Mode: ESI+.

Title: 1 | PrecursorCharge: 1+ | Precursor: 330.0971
(312.087,100) C17H14NO5+ (H2O lost)
(294.076,53) C17H12NO4+ (2 H2O lost)
(266.081,17) C16H12NO3+ (CH2O2 + H2O lost)
(313.090,11)
(238.086,10) C15H12NO2+ (C2H4O4 lost)
(284.092,8) C16H14NO4+ (CH2O2 lost)
(295.080,5)
Result: Ion C17H16NO6+, likely [M+H]+ of C17H15NO6; structure open. (p = 0.87). Retention time: 0.8 min.

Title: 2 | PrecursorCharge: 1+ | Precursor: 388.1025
(352.082,100) C19H14NO6+ (2 H2O lost)
(292.061,85) C17H10NO4+ (C2H8O4 lost)
(370.092,61) C19H16NO7+ (H2O lost)
(353.085,13)
(334.071,13) C19H12NO5+ (3 H2O lost)
(324.087,10) C18H14NO5+ (CH2O2 + H2O lost)
(293.064,9)
(371.096,9)
(306.076,6) C18H12NO4+ (CH6O4 lost)
(278.082,4) C17H12NO3+ (C2H6O5 lost)
Result: Ion C19H18NO8+, likely [M+H]+ of C19H17NO8; structure open. (p = 0.92). Retention time: 0.8 min.

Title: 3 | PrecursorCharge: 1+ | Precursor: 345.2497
(227.139,100) C11H19N2O3+ (C5H14N2O lost)
(345.250,35) C16H33N4O4+ (precursor)
(185.129,27) C9H17N2O2+ (C7H16N2O2 lost)
(128.107,8) C7H14NO+
(228.143,7)
(201.124,5) C9H17N2O3+ (C7H16N2O lost)
(168.102,4)
Result: Ion C16H33N4O4+, likely [M+H]+ of C16H32N4O4; structure open. (p = 0.97). Retention time: 1.0 min.
Candidates for C16H32N4O4 [M+H]+, with the chance of each: CC(=O)NCCCCCNC(=O)CCC(=O)N(O)CCCCCN (in silico), p=19% | not listed, p=81%

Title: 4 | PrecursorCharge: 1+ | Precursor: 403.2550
(303.239,100) C14H31N4O3+ (C4H4O3 lost)
(403.255,41) C18H35N4O6+ (precursor)
(285.145,30) C13H21N2O5+ (C5H14N2O lost)
(185.129,25) C9H17N2O2+
(304.243,11)
(201.123,11) C9H17N2O3+
(168.102,7) C9H14NO2+
(267.134,7)
(219.134,6) C9H19N2O4+ (C9H16N2O2 lost)
(301.139,5) C13H21N2O6+ (C5H14N2 lost)
Result: Ion C18H35N4O6+, likely [M+H]+ of C18H34N4O6; structure open. Likely class: Fatty Acyls. (p = 0.87). Retention time: 1.1 min.
Candidates for C18H34N4O6 [M+H]+, with the chance of each: NCCCCCNC(=O)CCC(=O)NCCCCCN(O)C(=O)CCC(=O)O (in silico), p=5% | NCCCCCN(O)C(=O)CCC(=O)NCCCCCN(O)C(=O)CCC=O, p=4% | NCCCCCNC(=O)CCC(=O)N(O)CCCCCNC(=O)CCC(=O)O (in silico), p=4% | not listed, p=87%

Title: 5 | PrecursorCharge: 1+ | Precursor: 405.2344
(201.123,100) C9H17N2O3+
(301.140,92) C13H21N2O6+ (C4H12N2O lost)
(305.219,86) C13H29N4O4+ (C4H4O3 lost)
(283.129,28)
(405.235,26) C17H33N4O7+ (precursor)
(187.108,20) C8H15N2O3+
(304.243,18)
(105.102,17) C4H13N2O+
(302.143,10)
(306.222,10)
Result: Ion C17H33N4O7+, likely [M+H]+ of C17H32N4O7; structure open. Likely class: Fatty Acyls. (p = 1.00). Retention time: 1.2 min.
Candidates for C17H32N4O7 [M+H]+, with the chance of each: NCCCCN(O)C(=O)CCC(=O)NCCCCCN(O)C(=O)CCC(=O)O (in silico), p=16% | not listed, p=84%

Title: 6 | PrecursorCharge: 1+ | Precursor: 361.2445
(243.134,100) C11H19N2O4+ (C5H14N2O lost)
(201.123,57) C9H17N2O3+ (C7H16N2O2 lost)
(361.245,44) C16H33N4O5+ (precursor)
(194.081,28) C10H12NO3+ (C6H21N3O2 lost)
(137.023,13) C7H5O3+
(102.091,7) C5H12NO+
(144.102,7) C7H14NO2+
(195.085,6)
(244.138,6)
(165.102,6) C9H13N2O+ (C7H20N2O4 lost)
Result: Ion C16H33N4O5+, likely [M+H]+ of C16H32N4O5; structure open. Likely class: Fatty Acyls. (p = 0.98). Retention time: 1.4 min.
Candidates for C16H32N4O5 [M+H]+, with the chance of each: CC(=O)N(O)CCCCCNC(=O)CCC(=O)N(O)CCCCCN, p=50% | not listed, p=50%

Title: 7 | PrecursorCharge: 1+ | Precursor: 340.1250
(152.057,100) C5H6N5O+ (C8H12O5 lost)
(111.044,53) C6H7O2+
(101.060,13) C5H9O2+
(129.055,9) C6H9O3+
(322.056,6)
(234.040,4) C11H8NO5+ (C2H10N4O lost)
(189.076,4)
(276.051,3)
(340.125,3) C13H18N5O6+ (precursor)
Result: Ion C13H18N5O6+, likely [M+H]+ of C13H17N5O6; structure open. Likely class: Purine nucleosides. (p = 0.97). Retention time: 1.4 min.
Candidates for C13H17N5O6 [M+H]+, with the chance of each: COC1C(O)C(COC(C)=O)OC1n1cnc2c(=O)nc(N)[nH]c21 (in silico), p=6% | COC1C(O)C(CO)OC1n1cnc2c(=O)[nH]c(NC(C)=O)nc21, p=4% | COC1OC2C(C(C)O)OC(n3cnc4c(=O)[nH]c(N)nc43)C2O1, p=4% | not listed, p=86%

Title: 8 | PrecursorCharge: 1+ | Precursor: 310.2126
(310.213,100) C16H28N3O3+ (precursor)
(292.202,22) C16H26N3O2+ (H2O lost)
(137.046,10)
(138.050,2)
(293.206,2)
(236.176,2) C13H22N3O+ (C3H6O2 lost)
(292.046,1)
(292.168,1)
(138.043,1)
Result: The ion is C16H28N3O3+. (p = 0.95). Retention time: 1.8 min.

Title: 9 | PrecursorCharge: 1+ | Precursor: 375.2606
(201.123,100) C9H17N2O3+ (C8H18N2O2 lost)
(257.150,36) C12H21N2O4+ (C5H14N2O lost)
(175.144,26) C8H19N2O2+
(375.260,21) C17H35N4O5+ (precursor)
(165.102,7) C9H13N2O+
(154.086,6) C8H12NO2+
(202.127,6)
(102.091,5) C5H12NO+
(100.039,5) C4H6NO2+
(258.153,3)
Result: Ion C17H35N4O5+, likely [M+H]+ of C17H34N4O5; structure open. (p = 0.98). Retention time: 1.8 min.
Candidates for C17H34N4O5 [M+H]+, with the chance of each: CCC(=O)N(O)CCCCCNC(=O)CCC(=O)N(O)CCCCCN (in silico), p=19% | not listed, p=81%

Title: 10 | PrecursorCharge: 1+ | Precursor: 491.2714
(301.140,100) C13H21N2O6+ (C8H18N2O3 lost)
(201.123,99) C9H17N2O3+
(391.255,92) C17H35N4O6+ (C4H4O3 lost)
(191.139,59) C8H19N2O3+
(283.129,35) C13H19N2O5+
(102.091,20) C5H12NO+
(392.259,13)
(302.143,12)
(491.271,11) C21H39N4O9+ (precursor)
(273.145,10) C12H21N2O5+
Result: Ion C21H39N4O9+, likely [M+H]+ of C21H38N4O9; structure open. Likely class: Fatty Acyls. (p = 0.95). Retention time: 1.9 min.

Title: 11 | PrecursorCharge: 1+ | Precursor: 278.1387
(278.139,100) C15H20NO4+ (precursor)
(208.060,25) C10H10NO4+ (C5H10 lost)
(120.081,24) C8H10N+ (C7H10O4 lost)
(231.113,23)
(259.108,10)
(232.116,8)
(121.084,4)
(260.111,4)
(186.091,3) C12H12NO+ (C3H8O3 lost)
(190.050,3) C10H8NO3+ (C5H12O lost)
Result: The ion is C15H20NO4+. This ion alone may not settle the call. (p = 0.90). Retention time: 2.0 min.

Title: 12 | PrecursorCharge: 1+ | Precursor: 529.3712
(529.371,100) C25H49N6O6+ (precursor)
(303.239,86) C14H31N4O3+
(227.139,65) C11H19N2O3+
(185.129,20) C9H17N2O2+
(345.250,18) C16H33N4O4+ (C9H16N2O2 lost)
(385.244,9) C18H33N4O5+ (C7H16N2O lost)
(304.243,8)
(201.123,8) C9H17N2O3+
(369.250,8) C18H33N4O4+ (C7H16N2O2 lost)
(168.102,5) C9H14NO2+
Result: Ion C25H49N6O6+, likely [M+H]+ of C25H48N6O6; structure open. (p = 0.97). Retention time: 2.1 min.
Candidates for C25H48N6O6 [M+H]+, with the chance of each: CC(=O)NCCCCCNC(=O)CCC(=O)NCCCCCNC(=O)CCC(=O)N(O)CCCCCN (in silico), p=5% | CC(=O)NCCCCCNC(=O)CCC(=O)N(O)CCCCCNC(=O)CCC(=O)NCCCCCN (in silico), p=4% | CC(=O)NCCCCCNC(=O)CCC(=O)NCCCCCNC(=O)CCC(=O)NCCCCCNO, p=3% | not listed, p=88%

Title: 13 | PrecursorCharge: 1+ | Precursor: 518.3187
(200.092,100) C9H14NO4+
(518.319,62) C23H44N5O8+ (precursor)
(319.234,48) C14H31N4O4+ (C9H13NO4 lost)
(201.123,37) C9H17N2O3+
(100.076,11) C5H10NO+
(400.208,10) C18H30N3O7+ (C5H14N2O lost)
(182.081,9) C9H12NO3+
(301.140,8) C13H21N2O6+
(263.139,7) C14H19N2O3+
(154.086,6) C8H12NO2+
Result: Ion C23H44N5O8+, likely [M+H]+ of C23H43N5O8; structure open. (p = 0.98). Retention time: 2.1 min.
Candidates for C23H43N5O8 [M+H]+, with the chance of each: NCCCCCN(O)C(=O)CCC(=O)NCCCCCN(O)C(=O)CCC(=O)NCCCCC(=O)O (in silico), p=9% | CC(C)C(NC(=O)CCC(=O)N(O)CCCCCNC(=O)CCC(=O)N(O)CCCCCN)C(=O)O (in silico), p=8% | not listed, p=83%

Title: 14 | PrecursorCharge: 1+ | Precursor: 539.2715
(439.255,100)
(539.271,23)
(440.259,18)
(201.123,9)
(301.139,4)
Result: Unassigned. Retention time: 2.1 min.

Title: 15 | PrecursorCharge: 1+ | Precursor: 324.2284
(324.228,100) C17H30N3O3+ (precursor)
(306.218,22) C17H28N3O2+ (H2O lost)
(307.221,2)
(306.061,2)
(209.129,2) C11H17N2O2+ (C6H13NO lost)
(181.134,2) C10H17N2O+ (C7H13NO2 lost)
(153.139,2) C9H17N2+ (C8H13NO3 lost)
(250.192,2) C14H24N3O+ (C3H6O2 lost)
(307.129,2)
(306.182,2)
Result: Formula C17H29N3O3 ([M+H]+), rings plus double bonds: 5. No structure assigned. Retention time: 2.1 min.

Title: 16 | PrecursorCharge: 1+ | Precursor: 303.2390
(303.239,100) C14H31N4O3+ (precursor)
(185.129,41) C9H17N2O2+ (C5H14N2O lost)
(201.123,24) C9H17N2O3+ (C5H14N2 lost)
(263.139,19)
(103.123,8) C5H15N2+
(168.102,7)
(132.102,5) C6H14NO2+ (C8H17N3O lost)
(100.039,4) C4H6NO2+
(102.091,4) C5H12NO+
(144.102,4) C7H14NO2+ (C7H17N3O lost)
Result: Ion C14H31N4O3+, likely [M+H]+ of C14H30N4O3; structure open. (p = 0.91). Retention time: 2.1 min.
Candidates for C14H30N4O3 [M+H]+, with the chance of each: NCCCCCNC(=O)CCC(=O)N(O)CCCCCN (in silico), p=21% | not listed, p=79%

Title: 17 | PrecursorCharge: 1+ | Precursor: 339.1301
(111.044,100) C6H7O2+
(137.046,49) C5H5N4O+
(101.060,15) C5H9O2+
(129.055,13) C6H9O3+
(203.091,9) C9H15O5+ (C5H4N4O lost)
(167.154,4)
(112.047,4)
(223.144,4)
(195.149,4)
(185.081,3)
Result: Ion C14H19N4O6+, likely [M+H]+ of C14H18N4O6; structure open. (p = 0.97). Retention time: 2.2 min.

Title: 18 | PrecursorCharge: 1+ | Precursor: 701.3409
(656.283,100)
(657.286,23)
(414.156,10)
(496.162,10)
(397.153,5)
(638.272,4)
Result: Unknown. Retention time: 2.2 min.

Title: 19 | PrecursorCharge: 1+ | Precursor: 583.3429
(583.343,100) C25H48N6NaO8+ (precursor)
(483.243,31) C20H36N4NaO8+ (C5H12N2 lost)
(383.227,11) C16H32N4NaO5+
(283.127,9) C11H20N2NaO5+
(484.246,5)
(183.110,5) C7H16N2NaO2+
(423.222,3)
(323.206,2)
(523.322,2) C23H44N6NaO6+ (C2H4O2 lost)
(223.106,1) C9H16N2NaO3+
Result: [M+Na]+ of C25H48N6O8: deferoxamine, CC(=O)N(O)CCCCCNC(=O)CCC(=O)N(O)CCCCCNC(=O)CCC(=O)N(O)CCCCCN, or an isomer much like it. Likely class: Fatty Acyls. (p = 1.00). Retention time: 2.3 min.
Candidates for C25H48N6O8 [M+Na]+, with the chance of each: deferoxamine, CC(=O)N(O)CCCCCNC(=O)CCC(=O)N(O)CCCCCNC(=O)CCC(=O)N(O)CCCCCN, p=36% | CCCC(CNC(=O)CCC(=O)N(O)CCCCCN)N(O)C(=O)CCC(=O)NCCCCCN(O)C(C)=O, p=10% | CCC(=O)N(C(=O)N(O)CCCCCN)C(CC)CCN(O)C(=O)CCC(=O)NCCCCCN(O)C(C)=O, p=9% | CC(=O)ONCCCCCNC(=O)CCC(=O)N(O)CCCCCNC(=O)CCC(=O)N(O)CCCCCN, p=8% | not listed, p=37%

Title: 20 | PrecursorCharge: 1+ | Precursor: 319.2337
(201.123,100) C9H17N2O3+ (C5H14N2O lost)
(319.234,44) C14H31N4O4+ (precursor)
(102.091,12) C5H12NO+
(119.118,12) C5H15N2O+
(154.086,7) C8H12NO2+ (C6H19N3O2 lost)
(100.039,7) C4H6NO2+
(165.102,7) C9H13N2O+ (C5H18N2O3 lost)
(202.127,6)
(221.092,4)
(218.103,3)
Result: Ion C14H31N4O4+, likely [M+H]+ of C14H30N4O4; structure open. (p = 0.91). Retention time: 2.3 min.
Candidates for C14H30N4O4 [M+H]+, with the chance of each: NCCCCCN(O)C(=O)CCC(=O)NCCCCCNO (in silico), p=15% | NCCCCCN(O)C(=O)CCC(=O)N(O)CCCCCN (in silico), p=6% | not listed, p=79%

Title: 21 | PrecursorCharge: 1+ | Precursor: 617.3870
(243.134,100) C11H19N2O4+
(201.123,58) C9H17N2O3+
(375.260,55) C17H35N4O5+
(617.387,32) C28H53N6O9+ (precursor)
(175.144,21) C8H19N2O2+
(443.250,12) C20H35N4O7+ (C8H18N2O2 lost)
(401.240,9) C18H33N4O6+
(257.149,8) C12H21N2O4+
(244.138,8)
(376.264,6)
Result: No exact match. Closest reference: deferoxamine, CC(=O)N(O)CCCCCNC(=O)CCC(=O)N(O)CCCCCNC(=O)CCC(=O)N(O)CCCCCN ([M+H]+ 561.3606), shifted by +56.0262 (+C3H4O). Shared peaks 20, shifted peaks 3. So [M+H]+ of C28H52N6O9. The scaffold is a hypothesis. Retention time: 2.4 min.

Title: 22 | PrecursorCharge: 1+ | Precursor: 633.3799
(243.134,100) C11H19N2O4+
(201.123,61) C9H17N2O3+
(391.255,59) C17H35N4O6+
(191.139,16) C8H19N2O3+
(633.378,12) C28H53N6O10+ (precursor)
(443.250,9) C20H35N4O7+ (C8H18N2O3 lost)
(102.091,9) C5H12NO+
(392.258,9)
(244.138,9)
(401.240,8)
Result: Ion C28H53N6O10+, likely [M+H]+ of C28H52N6O10; structure open. (p = 0.96). Retention time: 2.4 min.
Candidates for C28H52N6O10 [M+H]+, with the chance of each: CC(=O)N(O)CCCCCNC(=O)CCC(=O)N(O)CCCCCNC(=O)CCC(=O)N(O)CCCCCNC(=O)C(C)O (in silico), p=20% | not listed, p=80%

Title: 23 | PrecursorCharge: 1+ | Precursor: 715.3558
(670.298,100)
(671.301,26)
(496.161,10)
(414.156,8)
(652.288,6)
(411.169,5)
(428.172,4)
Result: No confident match or formula. Retention time: 2.5 min.

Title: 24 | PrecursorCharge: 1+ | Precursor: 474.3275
(156.102,100) C8H14NO2+
(201.123,58) C9H17N2O3+
(319.234,35) C14H31N4O4+ (C8H13NO2 lost)
(474.329,35) C22H44N5O6+ (precursor)
(100.039,9) C4H6NO2+
(356.218,7)
(283.129,6)
(300.155,5)
(157.105,5)
(202.127,4)
Result: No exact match. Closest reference: deferoxamine, CC(=O)N(O)CCCCCNC(=O)CCC(=O)N(O)CCCCCNC(=O)CCC(=O)N(O)CCCCCN ([M+H]+ 561.3606), shifted by -87.0320 (-C3H5NO2). (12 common, 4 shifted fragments) So [M+H]+ of C22H43N5O6. The scaffold is a hypothesis. Retention time: 2.5 min.

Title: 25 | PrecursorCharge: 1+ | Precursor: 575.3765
(201.123,100) C9H17N2O3+
(257.150,46) C12H21N2O4+
(575.376,38) C26H51N6O8+ (precursor)
(375.260,33) C17H35N4O5+
(401.240,27) C18H33N4O6+ (C8H18N2O2 lost)
(319.234,26) C14H31N4O4+
(175.144,8)
(183.113,7) C9H15N2O2+
(457.266,7) C21H37N4O7+ (C5H14N2O lost)
(165.102,7) C9H13N2O+
Result: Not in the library, but it fragments like deferoxamine (CC(=O)N(O)CCCCCNC(=O)CCC(=O)N(O)CCCCCNC(=O)CCC(=O)N(O)CCCCCN) offset by +14.0157 = +CH2. 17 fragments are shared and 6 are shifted. That gives C26H50N6O8 ([M+H]+). Most simply one more CH2 (methylated form or homolog), position undetermined. Treat the relationship as a lead only. Retention time: 2.6 min.

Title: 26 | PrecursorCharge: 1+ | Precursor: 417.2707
(243.134,100) C11H19N2O4+ (C8H18N2O2 lost)
(201.123,60) C9H17N2O3+
(175.144,11) C8H19N2O2+
(144.102,9) C7H14NO2+
(257.150,9) C12H21N2O4+ (C7H16N2O2 lost)
(244.138,6)
(165.102,5) C9H13N2O+
(102.091,4) C5H12NO+
Result: Ion C19H37N4O6+, likely [M+H]+ of C19H36N4O6; structure open. Likely class: Fatty Acyls. (p = 0.92). Retention time: 2.7 min.
Candidates for C19H36N4O6 [M+H]+, with the chance of each: CCC(=O)NCCCCCN(O)C(=O)CCC(=O)NCCCCCN(O)C(C)=O (in silico), p=9% | CCC(=O)N(O)CCCCCNC(=O)CCC(=O)N(O)CCCCCNC(C)=O (in silico), p=5% | not listed, p=86%

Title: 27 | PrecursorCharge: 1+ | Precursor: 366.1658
(209.128,100) C11H17N2O2+ (C6H7NO4 lost)
(179.118,75) C10H15N2O+ (C7H9NO5 lost)
(322.176,63) C16H24N3O4+ (CO2 lost)
(207.113,48) C11H15N2O2+ (C6H9NO4 lost)
(304.165,21) C16H22N3O3+ (CH2O3 lost)
(125.071,15) C6H9N2O+
(276.171,10) C15H22N3O2+ (C2H2O4 lost)
(197.128,9) C10H17N2O2+ (C7H7NO4 lost)
(323.179,7)
(366.165,7) C17H24N3O6+ (precursor)
Result: Ion C17H24N3O6+, likely [M+H]+ of C17H23N3O6; structure open. Likely class: Carboxylic acids and derivatives. (p = 0.72). Retention time: 2.7 min.

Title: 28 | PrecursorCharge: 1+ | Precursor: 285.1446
(241.155,100) C12H21N2O3+ (CO2 lost)
(181.134,66) C10H17N2O+ (C3H4O4 lost)
(126.091,56) C7H12NO+ (C6H9NO4 lost)
(199.144,45) C10H19N2O2+ (C3H2O3 lost)
(164.107,43) C10H14NO+ (C3H7NO4 lost)
(182.118,41) C10H16NO2+ (C3H5NO3 lost)
(128.107,37) C7H14NO+ (C6H7NO4 lost)
(195.149,22) C11H19N2O+ (C2H2O4 lost)
(245.128,19)
(223.144,14) C12H19N2O2+ (CH2O3 lost)
Result: The ion is C13H21N2O5+. (p = 0.93). Retention time: 2.7 min.

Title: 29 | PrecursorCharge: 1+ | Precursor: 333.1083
(315.098,100) C16H15N2O5+ (H2O lost)
(287.103,35) C15H15N2O4+ (CH2O2 lost)
(269.092,26) C15H13N2O3+ (CH2O2 + H2O lost)
(333.108,15) C16H17N2O6+ (precursor)
(316.101,14)
(203.082,7) C11H11N2O2+ (C5H6O4 lost)
(271.108,7) C15H15N2O3+ (CH2O3 lost)
(288.106,5)
(221.092,4) C11H13N2O3+ (C5H4O3 lost)
(225.102,4) C14H13N2O+ (C2H4O5 lost)
Result: Ion C16H17N2O6+, likely [M+H]+ of C16H16N2O6; structure open. (p = 0.87). Retention time: 2.7 min.
Candidates for C16H16N2O6 [M+H]+, with the chance of each: O=C(O)CCC(=O)C(=O)NC(Cc1c[nH]c2ccccc12)C(=O)O (in silico), p=7% | O=C(O)CCC1(C(=O)O)NC(C(=O)O)Cc2c1[nH]c1ccccc21, p=4% | not listed, p=89%

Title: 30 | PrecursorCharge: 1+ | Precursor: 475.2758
(301.139,100) C13H21N2O6+ (C8H18N2O2 lost)
(201.123,70) C9H17N2O3+
(283.129,35) C13H19N2O5+ (C8H20N2O3 lost)
(257.150,14) C12H21N2O4+
(302.143,9)
(175.144,8) C8H19N2O2+
(165.102,7) C9H13N2O+
(154.086,5) C8H12NO2+
(184.097,5) C9H14NO3+
(202.127,4)
Result: Ion C21H39N4O8+, likely [M+H]+ of C21H38N4O8; structure open. Likely class: Fatty Acyls. (p = 0.98). Retention time: 2.8 min.

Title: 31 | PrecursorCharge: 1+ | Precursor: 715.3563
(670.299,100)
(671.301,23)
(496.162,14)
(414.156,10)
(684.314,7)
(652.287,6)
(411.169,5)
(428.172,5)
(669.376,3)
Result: No annotation. Retention time: 2.9 min.

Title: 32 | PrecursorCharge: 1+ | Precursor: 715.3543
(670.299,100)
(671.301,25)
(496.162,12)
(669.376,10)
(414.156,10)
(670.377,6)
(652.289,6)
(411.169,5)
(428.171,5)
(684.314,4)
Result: Not annotated. Retention time: 2.9 min.

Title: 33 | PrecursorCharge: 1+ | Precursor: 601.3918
(385.244,100) C18H33N4O5+
(227.139,96) C11H19N2O3+
(427.255,56) C20H35N4O6+ (C8H18N2O2 lost)
(201.123,38) C9H17N2O3+
(267.134,33) C13H19N2O4+
(359.265,26) C17H35N4O4+
(243.134,25) C11H19N2O4+
(185.128,20) C9H17N2O2+
(375.260,19) C17H35N4O5+
(367.234,14)
Result: Ion C28H53N6O8+, likely [M+H]+ of C28H52N6O8; structure open. (p = 0.94). Retention time: 2.9 min.
Candidates for C28H52N6O8 [M+H]+, with the chance of each: CCC(=O)NCCCCCN(O)C(=O)CCC(=O)NCCCCCN(O)C(=O)CCC(=O)NCCCCCNC(C)=O (in silico), p=17% | CC(=O)NCCCCCNC(=O)CCC(=O)N(O)CCCCCNC(=O)CCC(=O)NCCCCCNC(=O)CCO, p=6% | not listed, p=77%

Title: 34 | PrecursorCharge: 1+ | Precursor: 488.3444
(170.118,100) C9H16NO2+
(319.234,37) C14H31N4O4+ (C9H15NO2 lost)
(488.344,33) C23H46N5O6+ (precursor)
(201.123,31) C9H17N2O3+
(370.234,6) C18H32N3O5+ (C5H14N2O lost)
(171.121,6)
(243.134,6) C11H19N2O4+
(320.237,4)
(288.228,3)
Result: Ion C23H46N5O6+, likely [M+H]+ of C23H45N5O6; structure open. (p = 0.99). Retention time: 3.0 min.

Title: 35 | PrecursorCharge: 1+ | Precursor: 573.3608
(201.123,100) C9H17N2O3+
(181.097,57) C9H13N2O2+
(375.260,56) C17H35N4O5+ (C9H14N2O3 lost)
(199.108,34) C9H15N2O3+
(175.144,28) C8H19N2O2+
(219.134,28) C9H19N2O4+
(283.129,27) C13H19N2O5+
(316.150,23) C13H22N3O6+
(257.150,18) C12H21N2O4+
(153.102,16) C8H13N2O+
Result: Ion C26H49N6O8+, likely [M+H]+ of C26H48N6O8; structure open. (p = 0.96). Retention time: 3.0 min.

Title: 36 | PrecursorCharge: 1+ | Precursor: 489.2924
(301.139,100) C13H21N2O6+ (C9H20N2O2 lost)
(201.123,76) C9H17N2O3+
(170.118,52) C9H16NO2+
(283.129,34) C13H19N2O5+
(319.234,17) C14H31N4O4+ (C8H10O4 lost)
(271.165,12) C13H23N2O4+
(189.160,9) C9H21N2O2+
(302.143,8)
(171.121,8)
(165.102,7) C9H13N2O+
Result: Ion C22H41N4O8+, likely [M+H]+ of C22H40N4O8; structure open. Likely class: Fatty Acyls. (p = 0.93). Retention time: 3.0 min.

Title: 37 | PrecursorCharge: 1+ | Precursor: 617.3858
(243.134,100) C11H19N2O4+
(201.123,86) C9H17N2O3+
(375.260,29) C17H35N4O5+
(244.137,20)
(175.144,16) C8H19N2O2+
(202.127,13)
(376.263,10)
(257.149,6) C12H21N2O4+
(401.239,6) C18H33N4O6+
(165.102,5) C9H13N2O+
Result: Level 3: related to the [M+H]+ ion of deferoxamine, CC(=O)N(O)CCCCCNC(=O)CCC(=O)N(O)CCCCCNC(=O)CCC(=O)N(O)CCCCCN, with +C3H4O (+56.0262 Da). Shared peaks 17, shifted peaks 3. So [M+H]+ of C28H52N6O9. The formula is firmer than the structure. Retention time: 3.1 min.

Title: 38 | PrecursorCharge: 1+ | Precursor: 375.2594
(201.123,100) C9H17N2O3+ (C8H18N2O2 lost)
(175.144,34) C8H19N2O2+
(257.150,12) C12H21N2O4+ (C5H14N2O lost)
(375.260,11) C17H35N4O5+ (precursor)
(154.086,7) C8H12NO2+
(165.102,7) C9H13N2O+
(100.039,6) C4H6NO2+
(202.127,6)
(102.091,4) C5H12NO+
Result: Ion C17H35N4O5+, likely [M+H]+ of C17H34N4O5; structure open. (p = 0.98). Retention time: 3.1 min.
Candidates for C17H34N4O5 [M+H]+, with the chance of each: CCC(=O)N(O)CCCCCNC(=O)CCC(=O)N(O)CCCCCN (in silico), p=19% | not listed, p=81%

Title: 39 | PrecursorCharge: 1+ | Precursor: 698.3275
(698.330,100) C39H46FN5O4P+ (precursor)
(414.156,21)
(496.162,21) C31H26FO3P+•
(680.319,13) C39H44FN5O3P+ (H2O lost)
(456.203,10)
(439.201,8)
(421.189,5)
(681.322,4)
(315.064,4) C14H12N4O3P+
(678.344,4)
Result: Level 4: C39H45FN5O4P | [M+H]+. Retention time: 3.3 min.

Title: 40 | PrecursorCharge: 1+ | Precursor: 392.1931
(204.124,100) C10H14N5+ (C8H12O5 lost)
(148.062,39) C6H6N5+
(136.062,26) C5H6N5+
(392.193,15) C18H26N5O5+ (precursor)
(205.128,7)
Result: Ion C18H26N5O5+, likely [M+H]+ of C18H25N5O5; structure open. Likely class: Purine nucleosides. (p = 0.99). Retention time: 3.8 min.

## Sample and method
Sample origin: Mucilaginibacter sp. YR332
Acquired on: Q Exactive
Strain: Mucilaginibacter sp. YR332
Medium: R2A
Material: culture supernatant
Extract: methanol-water (1:1)
Method: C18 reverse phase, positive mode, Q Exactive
Dataset: Populus trees 153 microbial isolates
